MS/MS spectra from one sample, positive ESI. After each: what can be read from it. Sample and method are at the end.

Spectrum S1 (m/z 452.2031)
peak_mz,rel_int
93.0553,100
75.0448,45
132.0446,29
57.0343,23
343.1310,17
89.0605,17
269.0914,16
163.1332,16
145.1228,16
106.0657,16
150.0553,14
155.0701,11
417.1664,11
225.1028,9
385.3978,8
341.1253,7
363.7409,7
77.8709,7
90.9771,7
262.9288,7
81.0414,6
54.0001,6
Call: Likely formula C21H26N2O8 ([M+NH4]+, ion C21H30N3O8+). Class: Benzene and substituted derivatives. Retention 356 s. CE 30.
Fragment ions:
  417.1664 C21H25N2O7+ loss of H2O + NH3
  225.1028 C14H13N2O+
  163.1332 C8H19O3+
  155.0701 C8H11O3+
  150.0553 C8H8NO2+
  145.1228 C8H17O2+
  132.0446 C8H6NO+
  106.0657 C7H8N+
  93.0553 C3H9O3+
  89.0605 C4H9O2+
  75.0448 C3H7O2+
  57.0343 C3H5O+
Ranked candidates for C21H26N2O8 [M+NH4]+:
  O=C(Nc1ccc(Cc2ccc(NC(=O)OCC(O)CO)cc2)cc1)OCC(O)CO (in silico): 0.21
  O=C(Nc1ccc(Cc2ccc(NC(=O)OC(CO)CO)cc2)cc1)OC(CO)CO: 0.06
  not listed: 0.73

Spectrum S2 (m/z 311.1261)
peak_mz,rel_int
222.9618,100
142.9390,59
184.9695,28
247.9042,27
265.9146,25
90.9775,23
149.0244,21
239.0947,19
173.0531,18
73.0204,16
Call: No annotation. Retention 366 s. CE 30.

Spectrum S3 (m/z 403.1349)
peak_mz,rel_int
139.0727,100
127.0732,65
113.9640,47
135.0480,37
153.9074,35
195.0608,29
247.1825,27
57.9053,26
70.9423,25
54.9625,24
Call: No annotation. Retention 366 s. CE 30.

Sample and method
Organism listed for the study: Reticulitermes speratus
Instrument: Q Exactive
Sample metadata: sex: male; tissue: Primary king midgut content; organism: Reticulitermes speratus; isolate: PKMC_MT548
Repository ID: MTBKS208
